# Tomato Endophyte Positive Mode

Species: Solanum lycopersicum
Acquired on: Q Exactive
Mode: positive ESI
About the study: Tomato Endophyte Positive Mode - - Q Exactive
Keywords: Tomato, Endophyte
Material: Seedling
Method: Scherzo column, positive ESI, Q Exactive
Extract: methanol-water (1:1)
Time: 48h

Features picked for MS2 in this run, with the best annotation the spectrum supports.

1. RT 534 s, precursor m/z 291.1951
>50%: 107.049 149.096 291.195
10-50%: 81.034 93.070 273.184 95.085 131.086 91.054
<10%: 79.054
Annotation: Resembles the [M+H-H2O]+ spectrum of FA 18:3;O (m/z 277.2162); the precursor differs by +O -H2. That gives C18H27O3+. Probably CH2 oxidized to a carbonyl; the site is not known. Treat the relationship as a lead only.
Fragment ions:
  79.054: C6H7+
  81.034: C5H5O+
  91.054: C7H7+
  93.070: C7H9+
  95.085: C7H11+
  107.049: C7H7O+
  131.086: C10H11+
  149.096: C10H13O+
  273.184: C18H25O2+
  291.195: C18H27O3+ precursor

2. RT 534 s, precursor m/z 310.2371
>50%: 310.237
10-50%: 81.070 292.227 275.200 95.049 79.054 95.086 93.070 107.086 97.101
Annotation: The ion is C18H32NO3+. Confidence 0.98.
Fragment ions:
  79.054: C6H7+
  81.070: C6H9+
  93.070: C7H9+
  95.049: C6H7O+
  95.086: C7H11+
  97.101: C7H13+
  107.086: C8H11+
  275.200: C18H27O2+
  292.227: C18H30NO2+
  310.237: C18H32NO3+ precursor

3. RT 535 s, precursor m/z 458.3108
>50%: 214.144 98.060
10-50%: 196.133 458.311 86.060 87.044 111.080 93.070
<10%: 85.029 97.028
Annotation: Ion formula probably C24H44NO7+. Confidence 0.52.
Fragment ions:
  85.029: C4H5O2+
  86.060: C4H8NO+
  87.044: C4H7O2+
  93.070: C7H9+
  97.028: C5H5O2+
  98.060: C5H8NO+
  111.080: C7H11O+
  196.133: C11H18NO2+
  214.144: C11H20NO3+
  458.311: C24H44NO7+ precursor

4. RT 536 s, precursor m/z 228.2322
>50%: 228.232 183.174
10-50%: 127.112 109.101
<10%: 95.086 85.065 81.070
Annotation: The ion is C14H30NO+. Possibly formed in the source. Confidence 1.00.
Fragment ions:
  85.065: C5H9O+
  95.086: C7H11+
  109.101: C8H13+
  127.112: C8H15O+
  183.174: C12H23O+
  228.232: C14H30NO+ precursor

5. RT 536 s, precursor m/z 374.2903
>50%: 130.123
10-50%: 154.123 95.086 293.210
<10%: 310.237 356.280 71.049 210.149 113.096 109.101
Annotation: C20H40NO5+; most likely C20H39NO5 as [M+H]+. No structure assigned. Confidence 0.91.
Fragment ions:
  71.049: C4H7O+
  95.086: C7H11+
  109.101: C8H13+
  113.096: C7H13O+
  130.123: C7H16NO+
  154.123: C9H16NO+
  293.210: C18H29O3+
  310.237: C18H32NO3+
  356.280: C20H38NO4+

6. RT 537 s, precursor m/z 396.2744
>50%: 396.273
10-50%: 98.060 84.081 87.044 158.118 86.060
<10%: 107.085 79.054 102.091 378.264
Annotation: Ion formula probably C22H38NO5+. Confidence 0.78.
Fragment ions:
  79.054: C6H7+
  84.081: C5H10N+
  86.060: C4H8NO+
  87.044: C4H7O2+
  98.060: C5H8NO+
  102.091: C5H12NO+
  107.085: C8H11+
  158.118: C8H16NO2+
  378.264: C22H36NO4+
  396.273: C22H38NO5+ precursor

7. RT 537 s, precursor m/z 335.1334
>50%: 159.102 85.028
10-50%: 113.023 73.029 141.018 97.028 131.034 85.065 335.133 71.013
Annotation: The ion is C14H23O9+. Confidence 0.98.
Fragment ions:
  71.013: C3H3O2+
  73.029: C3H5O2+
  85.028: C4H5O2+
  85.065: C5H9O+
  97.028: C5H5O2+
  113.023: C5H5O3+
  131.034: C5H7O4+
  141.018: C6H5O4+
  159.102: C8H15O3+
  335.133: C14H23O9+ precursor

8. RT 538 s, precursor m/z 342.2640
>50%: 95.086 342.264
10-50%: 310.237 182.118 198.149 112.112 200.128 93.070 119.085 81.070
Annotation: Ion formula probably C19H36NO4+. Another ion of the same compound would help confirm this. Confidence 0.87.
Fragment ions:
  81.070: C6H9+
  93.070: C7H9+
  95.086: C7H11+
  112.112: C7H14N+
  119.085: C9H11+
  182.118: C10H16NO2+
  198.149: C11H20NO2+
  200.128: C10H18NO3+
  310.237: C18H32NO3+
  342.264: C19H36NO4+ precursor
